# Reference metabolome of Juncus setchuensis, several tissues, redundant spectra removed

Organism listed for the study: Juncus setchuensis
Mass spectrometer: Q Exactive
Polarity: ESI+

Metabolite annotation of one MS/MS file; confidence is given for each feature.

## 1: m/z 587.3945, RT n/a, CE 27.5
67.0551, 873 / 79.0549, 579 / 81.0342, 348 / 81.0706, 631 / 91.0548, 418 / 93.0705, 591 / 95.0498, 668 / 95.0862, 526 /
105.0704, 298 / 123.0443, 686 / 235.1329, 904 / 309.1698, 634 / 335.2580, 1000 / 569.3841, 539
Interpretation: Ion formula C35H55O7+; adduct and structure open. Confidence 0.97.
Assigned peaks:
- 569.3841 C35H53O6+
- 335.2580 C21H35O3+
- 309.1698 C17H25O5+
- 235.1329 C14H19O3+
- 123.0443 C7H7O2+
- 105.0704 C8H9+
- 95.0862 C7H11+
- 95.0498 C6H7O+
- 93.0705 C7H9+
- 91.0548 C7H7+
- 81.0706 C6H9+
- 81.0342 C5H5O+
- 79.0549 C6H7+
- 67.0551 C5H7+

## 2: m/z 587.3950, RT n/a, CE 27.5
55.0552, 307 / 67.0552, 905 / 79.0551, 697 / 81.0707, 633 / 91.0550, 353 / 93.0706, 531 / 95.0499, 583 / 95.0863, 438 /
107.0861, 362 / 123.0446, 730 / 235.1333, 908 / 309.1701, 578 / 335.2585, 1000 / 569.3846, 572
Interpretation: Ion formula C35H55O7+; adduct and structure open. Confidence 0.97.
Assigned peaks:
- 569.3846 C35H53O6+
- 335.2585 C21H35O3+
- 309.1701 C17H25O5+
- 235.1333 C14H19O3+
- 123.0446 C7H7O2+
- 107.0861 C8H11+
- 95.0863 C7H11+
- 95.0499 C6H7O+
- 93.0706 C7H9+
- 91.0550 C7H7+
- 81.0707 C6H9+
- 79.0551 C6H7+
- 67.0552 C5H7+
- 55.0552 C4H7+

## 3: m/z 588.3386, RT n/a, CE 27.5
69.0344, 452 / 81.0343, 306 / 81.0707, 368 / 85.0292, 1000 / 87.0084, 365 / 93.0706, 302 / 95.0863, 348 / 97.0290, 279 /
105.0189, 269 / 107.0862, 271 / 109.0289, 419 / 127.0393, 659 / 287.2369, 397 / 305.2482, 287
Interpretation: C29H50NO11+; most likely C29H46O11 as [M+NH4]+. No structure assigned. Confidence 0.99.
Assigned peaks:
- 305.2482 C20H33O2+
- 287.2369 C20H31O+
- 127.0393 C6H7O3+
- 109.0289 C6H5O2+
- 107.0862 C8H11+
- 105.0189 C3H5O4+
- 97.0290 C5H5O2+
- 95.0863 C7H11+
- 93.0706 C7H9+
- 87.0084 C3H3O3+
- 85.0292 C4H5O2+
- 81.0707 C6H9+
- 81.0343 C5H5O+
- 69.0344 C4H5O+

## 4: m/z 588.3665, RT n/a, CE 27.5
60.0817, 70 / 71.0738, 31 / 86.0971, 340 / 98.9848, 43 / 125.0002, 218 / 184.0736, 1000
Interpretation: [M+H]+ of PC 22:3, C30H54NO8P. Confidence 0.93.
Assigned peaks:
- 184.0736 C5H15NO4P+
- 125.0002 C2H6O4P+
- 98.9848 H4O4P+
- 86.0971 C5H12N+
- 60.0817 C3H10N+

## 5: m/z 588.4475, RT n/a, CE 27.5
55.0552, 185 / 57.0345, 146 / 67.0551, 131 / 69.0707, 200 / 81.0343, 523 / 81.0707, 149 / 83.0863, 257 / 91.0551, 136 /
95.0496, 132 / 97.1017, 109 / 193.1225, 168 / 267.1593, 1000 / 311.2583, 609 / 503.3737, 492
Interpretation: C32H62NO8+; most likely C32H58O8 as [M+NH4]+. No structure assigned. Confidence 0.92.
Assigned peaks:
- 503.3737 C31H51O5+
- 311.2583 C19H35O3+
- 267.1593 C15H23O4+
- 193.1225 C12H17O2+
- 97.1017 C7H13+
- 95.0496 C6H7O+
- 91.0551 C7H7+
- 83.0863 C6H11+
- 81.0707 C6H9+
- 81.0343 C5H5O+
- 69.0707 C5H9+
- 67.0551 C5H7+
- 57.0345 C3H5O+
- 55.0552 C4H7+

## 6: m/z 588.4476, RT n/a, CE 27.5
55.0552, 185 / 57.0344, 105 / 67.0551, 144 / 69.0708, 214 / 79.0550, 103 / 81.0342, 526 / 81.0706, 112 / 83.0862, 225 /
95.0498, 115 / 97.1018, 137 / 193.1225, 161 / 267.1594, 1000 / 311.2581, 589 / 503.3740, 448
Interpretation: C32H62NO8+; most likely C32H58O8 as [M+NH4]+. No structure assigned. Confidence 0.92.
Assigned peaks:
- 503.3740 C31H51O5+
- 311.2581 C19H35O3+
- 267.1594 C15H23O4+
- 193.1225 C12H17O2+
- 97.1018 C7H13+
- 95.0498 C6H7O+
- 83.0862 C6H11+
- 81.0706 C6H9+
- 81.0342 C5H5O+
- 79.0550 C6H7+
- 69.0708 C5H9+
- 67.0551 C5H7+
- 57.0344 C3H5O+
- 55.0552 C4H7+

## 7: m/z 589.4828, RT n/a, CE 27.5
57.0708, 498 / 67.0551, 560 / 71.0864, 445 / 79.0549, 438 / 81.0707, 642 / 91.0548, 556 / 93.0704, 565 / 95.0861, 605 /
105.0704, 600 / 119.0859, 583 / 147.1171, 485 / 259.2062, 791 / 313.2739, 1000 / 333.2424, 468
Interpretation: C37H65O5+; most likely C37H64O5 as [M+H]+. No structure assigned. Confidence 0.91.
Assigned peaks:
- 333.2424 C21H33O3+
- 313.2739 C19H37O3+
- 259.2062 C18H27O+
- 147.1171 C11H15+
- 119.0859 C9H11+
- 105.0704 C8H9+
- 95.0861 C7H11+
- 93.0704 C7H9+
- 91.0548 C7H7+
- 81.0707 C6H9+
- 79.0549 C6H7+
- 71.0864 C5H11+
- 67.0551 C5H7+
- 57.0708 C4H9+

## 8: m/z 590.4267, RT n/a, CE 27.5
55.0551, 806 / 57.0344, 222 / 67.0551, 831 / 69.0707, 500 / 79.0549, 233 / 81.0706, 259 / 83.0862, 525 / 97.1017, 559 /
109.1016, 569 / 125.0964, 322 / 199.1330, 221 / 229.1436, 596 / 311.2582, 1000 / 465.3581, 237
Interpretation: C31H60NO9+; most likely C31H56O9 as [M+NH4]+. No structure assigned. Confidence 0.96.
Assigned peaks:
- 465.3581 C28H49O5+
- 311.2582 C19H35O3+
- 229.1436 C12H21O4+
- 199.1330 C11H19O3+
- 125.0964 C8H13O+
- 109.1016 C8H13+
- 97.1017 C7H13+
- 83.0862 C6H11+
- 81.0706 C6H9+
- 79.0549 C6H7+
- 69.0707 C5H9+
- 67.0551 C5H7+
- 57.0344 C3H5O+
- 55.0551 C4H7+

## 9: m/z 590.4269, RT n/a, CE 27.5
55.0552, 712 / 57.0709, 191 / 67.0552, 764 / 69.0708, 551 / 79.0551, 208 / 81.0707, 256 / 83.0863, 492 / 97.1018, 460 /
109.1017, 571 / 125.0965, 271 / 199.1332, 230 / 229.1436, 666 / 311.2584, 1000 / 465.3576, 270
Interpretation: C31H60NO9+; most likely C31H56O9 as [M+NH4]+. No structure assigned. Likely class: Glycerolipids. Confidence 0.96.
Assigned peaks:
- 465.3576 C28H49O5+
- 311.2584 C19H35O3+
- 229.1436 C12H21O4+
- 199.1332 C11H19O3+
- 125.0965 C8H13O+
- 109.1017 C8H13+
- 97.1018 C7H13+
- 83.0863 C6H11+
- 81.0707 C6H9+
- 79.0551 C6H7+
- 69.0708 C5H9+
- 67.0552 C5H7+
- 57.0709 C4H9+
- 55.0552 C4H7+

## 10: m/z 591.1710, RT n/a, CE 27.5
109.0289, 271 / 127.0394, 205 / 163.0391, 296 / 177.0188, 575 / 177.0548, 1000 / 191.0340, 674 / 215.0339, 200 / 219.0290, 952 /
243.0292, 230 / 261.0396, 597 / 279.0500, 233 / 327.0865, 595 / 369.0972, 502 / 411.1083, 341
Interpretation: C28H31O14+; most likely C28H30O14 as [M+H]+. No structure assigned. Confidence 0.76.
Assigned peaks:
- 411.1083 C22H19O8+
- 369.0972 C20H17O7+
- 327.0865 C18H15O6+
- 279.0500 C13H11O7+
- 261.0396 C13H9O6+
- 243.0292 C13H7O5+
- 219.0290 C11H7O5+
- 215.0339 C12H7O4+
- 191.0340 C10H7O4+
- 177.0548 C10H9O3+
- 177.0188 C9H5O4+
- 163.0391 C9H7O3+
- 127.0394 C6H7O3+
- 109.0289 C6H5O2+

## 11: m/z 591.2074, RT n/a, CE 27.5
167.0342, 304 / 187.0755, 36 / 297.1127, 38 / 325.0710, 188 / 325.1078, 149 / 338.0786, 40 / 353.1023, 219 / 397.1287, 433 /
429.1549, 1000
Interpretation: Tentative composition C29H35O13+. Confidence 0.77.
Assigned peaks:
- 429.1549 C23H25O8+
- 397.1287 C22H21O7+
- 353.1023 C20H17O6+
- 325.1078 C19H17O5+
- 325.0710 C18H13O6+
- 167.0342 C8H7O4+

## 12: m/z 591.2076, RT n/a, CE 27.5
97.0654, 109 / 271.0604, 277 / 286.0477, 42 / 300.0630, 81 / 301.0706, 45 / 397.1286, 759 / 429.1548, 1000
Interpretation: Ion formula C29H35O13+; adduct and structure open. Confidence 0.96.
Assigned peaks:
- 429.1548 C23H25O8+
- 397.1286 C22H21O7+
- 301.0706 C16H13O6+
- 271.0604 C15H11O5+
- 97.0654 C6H9O+

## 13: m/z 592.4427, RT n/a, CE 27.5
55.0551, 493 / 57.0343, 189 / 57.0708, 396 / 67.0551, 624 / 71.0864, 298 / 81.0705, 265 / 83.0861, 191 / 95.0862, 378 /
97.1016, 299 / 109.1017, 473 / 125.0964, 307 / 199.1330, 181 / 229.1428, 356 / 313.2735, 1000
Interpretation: C31H62NO9+; most likely C31H58O9 as [M+NH4]+. No structure assigned. Confidence 0.94.
Assigned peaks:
- 313.2735 C19H37O3+
- 199.1330 C11H19O3+
- 125.0964 C8H13O+
- 109.1017 C8H13+
- 97.1016 C7H13+
- 95.0862 C7H11+
- 83.0861 C6H11+
- 81.0705 C6H9+
- 71.0864 C5H11+
- 67.0551 C5H7+
- 57.0708 C4H9+
- 57.0343 C3H5O+
- 55.0551 C4H7+

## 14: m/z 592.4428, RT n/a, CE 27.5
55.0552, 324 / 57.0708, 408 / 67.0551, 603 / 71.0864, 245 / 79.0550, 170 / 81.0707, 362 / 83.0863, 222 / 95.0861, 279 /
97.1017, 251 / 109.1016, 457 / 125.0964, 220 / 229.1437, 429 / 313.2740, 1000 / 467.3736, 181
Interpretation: C31H62NO9+; most likely C31H58O9 as [M+NH4]+. No structure assigned. Confidence 0.96.
Assigned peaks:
- 467.3736 C28H51O5+
- 313.2740 C19H37O3+
- 229.1437 C12H21O4+
- 125.0964 C8H13O+
- 109.1016 C8H13+
- 97.1017 C7H13+
- 95.0861 C7H11+
- 83.0863 C6H11+
- 81.0707 C6H9+
- 79.0550 C6H7+
- 71.0864 C5H11+
- 67.0551 C5H7+
- 57.0708 C4H9+
- 55.0552 C4H7+

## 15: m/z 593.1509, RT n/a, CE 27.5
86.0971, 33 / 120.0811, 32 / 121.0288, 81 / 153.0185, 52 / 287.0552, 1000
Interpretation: Ion formula C27H29O15+; adduct and structure open. Likely class: Flavonoids. Confidence 1.00.
Assigned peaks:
- 287.0552 C15H11O6+
- 153.0185 C7H5O4+
- 121.0288 C7H5O2+

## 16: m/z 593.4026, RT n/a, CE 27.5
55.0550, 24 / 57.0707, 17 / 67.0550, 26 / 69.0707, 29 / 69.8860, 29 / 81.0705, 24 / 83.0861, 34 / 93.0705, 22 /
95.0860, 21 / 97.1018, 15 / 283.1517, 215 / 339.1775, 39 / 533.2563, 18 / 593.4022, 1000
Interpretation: C32H58NaO8+; most likely C32H58O8 as [M+Na]+. No structure assigned. Confidence 0.95.
Assigned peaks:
- 593.4022 C32H58NaO8+ (precursor)
- 283.1517 C13H24NaO5+
- 97.1018 C7H13+
- 95.0860 C7H11+
- 93.0705 C7H9+
- 83.0861 C6H11+
- 81.0705 C6H9+
- 69.0707 C5H9+
- 67.0550 C5H7+
- 57.0707 C4H9+
- 55.0550 C4H7+

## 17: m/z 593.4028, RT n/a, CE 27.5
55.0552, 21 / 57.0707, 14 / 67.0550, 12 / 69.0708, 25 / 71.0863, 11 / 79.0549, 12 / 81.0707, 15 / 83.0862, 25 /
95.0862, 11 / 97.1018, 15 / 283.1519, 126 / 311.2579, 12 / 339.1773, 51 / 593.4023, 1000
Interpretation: C32H58NaO8+; most likely C32H58O8 as [M+Na]+. No structure assigned. Confidence 0.96.
Assigned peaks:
- 593.4023 C32H58NaO8+ (precursor)
- 311.2579 C19H35O3+
- 283.1519 C13H24NaO5+
- 97.1018 C7H13+
- 95.0862 C7H11+
- 83.0862 C6H11+
- 81.0707 C6H9+
- 79.0549 C6H7+
- 71.0863 C5H11+
- 69.0708 C5H9+
- 67.0550 C5H7+
- 57.0707 C4H9+
- 55.0552 C4H7+

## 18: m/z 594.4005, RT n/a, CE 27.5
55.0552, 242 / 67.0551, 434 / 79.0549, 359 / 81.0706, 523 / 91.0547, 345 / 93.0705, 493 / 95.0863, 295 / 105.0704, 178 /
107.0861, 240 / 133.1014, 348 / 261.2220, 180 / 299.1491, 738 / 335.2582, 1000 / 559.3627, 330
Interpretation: C33H56NO8+; most likely C33H52O8 as [M+NH4]+. No structure assigned. Confidence 0.99.
Assigned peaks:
- 559.3627 C33H51O7+
- 335.2582 C21H35O3+
- 299.1491 C15H23O6+
- 261.2220 C18H29O+
- 133.1014 C10H13+
- 107.0861 C8H11+
- 105.0704 C8H9+
- 95.0863 C7H11+
- 93.0705 C7H9+
- 91.0547 C7H7+
- 81.0706 C6H9+
- 79.0549 C6H7+
- 67.0551 C5H7+
- 55.0552 C4H7+

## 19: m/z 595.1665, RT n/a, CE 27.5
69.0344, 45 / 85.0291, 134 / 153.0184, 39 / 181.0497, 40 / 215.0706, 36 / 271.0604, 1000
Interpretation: Ion formula C27H31O15+; adduct and structure open. Confidence 1.00.
Assigned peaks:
- 271.0604 C15H11O5+
- 181.0497 C9H9O4+
- 85.0291 C4H5O2+
- 69.0344 C4H5O+

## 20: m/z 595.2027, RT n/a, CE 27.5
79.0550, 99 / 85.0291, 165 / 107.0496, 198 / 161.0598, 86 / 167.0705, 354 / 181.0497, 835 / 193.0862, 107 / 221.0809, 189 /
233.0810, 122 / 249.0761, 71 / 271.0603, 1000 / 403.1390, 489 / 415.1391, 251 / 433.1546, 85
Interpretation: Ion formula C28H35O14+; adduct and structure open. Confidence 1.00.
Assigned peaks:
- 415.1391 C22H23O8+
- 403.1390 C21H23O8+
- 271.0603 C15H11O5+
- 249.0761 C13H13O5+
- 233.0810 C13H13O4+
- 221.0809 C12H13O4+
- 193.0862 C11H13O3+
- 181.0497 C9H9O4+
- 167.0705 C9H11O3+
- 161.0598 C10H9O2+
- 107.0496 C7H7O+
- 85.0291 C4H5O2+
- 79.0550 C6H7+

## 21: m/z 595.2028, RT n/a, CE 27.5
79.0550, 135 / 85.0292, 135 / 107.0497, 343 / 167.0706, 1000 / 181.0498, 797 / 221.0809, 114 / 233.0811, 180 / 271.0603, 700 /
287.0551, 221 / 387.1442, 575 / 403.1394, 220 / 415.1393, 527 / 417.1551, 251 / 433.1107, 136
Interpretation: Ion formula C28H35O14+; adduct and structure open. Likely class: Lignan glycosides. Confidence 1.00.
Assigned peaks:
- 417.1551 C22H25O8+
- 415.1393 C22H23O8+
- 403.1394 C21H23O8+
- 387.1442 C21H23O7+
- 287.0551 C15H11O6+
- 271.0603 C15H11O5+
- 233.0811 C13H13O4+
- 221.0809 C12H13O4+
- 181.0498 C9H9O4+
- 167.0706 C9H11O3+
- 107.0497 C7H7O+
- 85.0292 C4H5O2+
- 79.0550 C6H7+

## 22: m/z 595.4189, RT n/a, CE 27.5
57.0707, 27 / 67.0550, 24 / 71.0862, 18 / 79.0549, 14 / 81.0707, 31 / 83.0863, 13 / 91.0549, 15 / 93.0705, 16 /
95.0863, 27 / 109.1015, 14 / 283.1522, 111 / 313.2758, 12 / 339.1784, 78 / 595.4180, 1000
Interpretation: C32H60NaO8+; most likely C32H60O8 as [M+Na]+. No structure assigned. Confidence 0.98.
Assigned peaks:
- 595.4180 C32H60NaO8+ (precursor)
- 339.1784 C16H28NaO6+
- 283.1522 C13H24NaO5+
- 109.1015 C8H13+
- 95.0863 C7H11+
- 93.0705 C7H9+
- 91.0549 C7H7+
- 83.0863 C6H11+
- 81.0707 C6H9+
- 79.0549 C6H7+
- 71.0862 C5H11+
- 67.0550 C5H7+
- 57.0707 C4H9+

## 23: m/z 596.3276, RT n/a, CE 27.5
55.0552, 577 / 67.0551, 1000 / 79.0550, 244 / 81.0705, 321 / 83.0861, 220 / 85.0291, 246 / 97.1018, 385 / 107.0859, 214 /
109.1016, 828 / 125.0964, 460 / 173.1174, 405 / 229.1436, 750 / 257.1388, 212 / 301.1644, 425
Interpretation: C27H50NO13+; most likely C27H46O13 as [M+NH4]+. No structure assigned. Confidence 0.93.
Assigned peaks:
- 301.1644 C15H25O6+
- 257.1388 C13H21O5+
- 229.1436 C12H21O4+
- 173.1174 C9H17O3+
- 125.0964 C8H13O+
- 109.1016 C8H13+
- 107.0859 C8H11+
- 97.1018 C7H13+
- 85.0291 C4H5O2+
- 83.0861 C6H11+
- 81.0705 C6H9+
- 79.0550 C6H7+
- 67.0551 C5H7+
- 55.0552 C4H7+

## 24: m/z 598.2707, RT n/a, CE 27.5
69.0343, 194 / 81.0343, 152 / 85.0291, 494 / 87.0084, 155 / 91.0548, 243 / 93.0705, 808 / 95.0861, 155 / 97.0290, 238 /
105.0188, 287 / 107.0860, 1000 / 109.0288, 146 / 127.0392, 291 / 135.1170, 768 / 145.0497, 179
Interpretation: C25H44NO15+; most likely C25H40O15 as [M+NH4]+. No structure assigned. Confidence 0.99.
Assigned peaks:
- 145.0497 C6H9O4+
- 135.1170 C10H15+
- 127.0392 C6H7O3+
- 109.0288 C6H5O2+
- 107.0860 C8H11+
- 105.0188 C3H5O4+
- 97.0290 C5H5O2+
- 95.0861 C7H11+
- 93.0705 C7H9+
- 91.0548 C7H7+
- 87.0084 C3H3O3+
- 85.0291 C4H5O2+
- 81.0343 C5H5O+
- 69.0343 C4H5O+

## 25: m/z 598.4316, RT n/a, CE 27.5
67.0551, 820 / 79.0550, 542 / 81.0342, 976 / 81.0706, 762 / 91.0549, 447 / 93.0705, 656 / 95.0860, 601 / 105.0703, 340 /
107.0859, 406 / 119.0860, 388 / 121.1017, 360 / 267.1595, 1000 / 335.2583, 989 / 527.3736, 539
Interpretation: C33H60NO8+; most likely C33H56O8 as [M+NH4]+. No structure assigned. Confidence 0.93.
Assigned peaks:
- 527.3736 C33H51O5+
- 335.2583 C21H35O3+
- 267.1595 C15H23O4+
- 121.1017 C9H13+
- 119.0860 C9H11+
- 107.0859 C8H11+
- 105.0703 C8H9+
- 95.0860 C7H11+
- 93.0705 C7H9+
- 91.0549 C7H7+
- 81.0706 C6H9+
- 81.0342 C5H5O+
- 79.0550 C6H7+
- 67.0551 C5H7+

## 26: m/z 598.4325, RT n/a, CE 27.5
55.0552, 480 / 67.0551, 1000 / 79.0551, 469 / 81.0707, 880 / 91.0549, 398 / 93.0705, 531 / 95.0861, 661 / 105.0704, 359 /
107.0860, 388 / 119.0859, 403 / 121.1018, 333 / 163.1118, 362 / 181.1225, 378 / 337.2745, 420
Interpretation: C33H60NO8+; most likely C33H56O8 as [M+NH4]+. No structure assigned. Confidence 0.97.
Assigned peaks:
- 337.2745 C21H37O3+
- 181.1225 C11H17O2+
- 163.1118 C11H15O+
- 121.1018 C9H13+
- 119.0859 C9H11+
- 107.0860 C8H11+
- 105.0704 C8H9+
- 95.0861 C7H11+
- 93.0705 C7H9+
- 91.0549 C7H7+
- 81.0707 C6H9+
- 79.0551 C6H7+
- 67.0551 C5H7+
- 55.0552 C4H7+

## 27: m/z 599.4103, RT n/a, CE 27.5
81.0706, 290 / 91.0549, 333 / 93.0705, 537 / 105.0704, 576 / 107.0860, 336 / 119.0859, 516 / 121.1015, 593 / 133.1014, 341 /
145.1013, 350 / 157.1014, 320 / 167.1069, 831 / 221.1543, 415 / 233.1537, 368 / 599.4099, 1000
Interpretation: Ion formula C40H55O4+; adduct and structure open. Confidence 0.94.
Assigned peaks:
- 599.4099 C40H55O4+ (precursor)
- 233.1537 C15H21O2+
- 221.1543 C14H21O2+
- 167.1069 C10H15O2+
- 157.1014 C12H13+
- 145.1013 C11H13+
- 133.1014 C10H13+
- 121.1015 C9H13+
- 119.0859 C9H11+
- 107.0860 C8H11+
- 105.0704 C8H9+
- 93.0705 C7H9+
- 91.0549 C7H7+
- 81.0706 C6H9+

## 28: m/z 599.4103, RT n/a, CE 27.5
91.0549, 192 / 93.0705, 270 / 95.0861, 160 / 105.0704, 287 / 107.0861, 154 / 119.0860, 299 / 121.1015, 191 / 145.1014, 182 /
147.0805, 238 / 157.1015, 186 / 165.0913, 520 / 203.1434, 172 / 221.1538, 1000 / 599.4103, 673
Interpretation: Ion formula C40H55O4+; adduct and structure open. Confidence 0.96.
Assigned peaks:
- 599.4103 C40H55O4+ (precursor)
- 221.1538 C14H21O2+
- 203.1434 C14H19O+
- 165.0913 C10H13O2+
- 157.1015 C12H13+
- 147.0805 C10H11O+
- 145.1014 C11H13+
- 121.1015 C9H13+
- 119.0860 C9H11+
- 107.0861 C8H11+
- 105.0704 C8H9+
- 95.0861 C7H11+
- 93.0705 C7H9+
- 91.0549 C7H7+

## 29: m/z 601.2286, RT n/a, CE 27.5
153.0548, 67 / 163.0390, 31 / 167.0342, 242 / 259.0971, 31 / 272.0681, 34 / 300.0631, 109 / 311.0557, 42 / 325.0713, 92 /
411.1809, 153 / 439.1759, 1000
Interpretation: C31H37O12+; most likely C31H36O12 as [M+H]+. No structure assigned. Confidence 0.83.
Assigned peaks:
- 439.1759 C25H27O7+
- 411.1809 C24H27O6+
- 325.0713 C18H13O6+
- 311.0557 C17H11O6+
- 300.0631 C16H12O6+•
- 167.0342 C8H7O4+
- 153.0548 C8H9O3+

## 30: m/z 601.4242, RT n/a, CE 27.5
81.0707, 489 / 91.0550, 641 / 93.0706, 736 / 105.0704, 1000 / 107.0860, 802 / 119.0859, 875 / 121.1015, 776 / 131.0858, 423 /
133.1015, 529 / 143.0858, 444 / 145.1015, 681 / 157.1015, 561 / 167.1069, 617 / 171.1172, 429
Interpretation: Ion formula C40H57O4+; adduct and structure open. Confidence 0.99.
Assigned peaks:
- 171.1172 C13H15+
- 167.1069 C10H15O2+
- 157.1015 C12H13+
- 145.1015 C11H13+
- 143.0858 C11H11+
- 133.1015 C10H13+
- 131.0858 C10H11+
- 121.1015 C9H13+
- 119.0859 C9H11+
- 107.0860 C8H11+
- 105.0704 C8H9+
- 93.0706 C7H9+
- 91.0550 C7H7+
- 81.0707 C6H9+
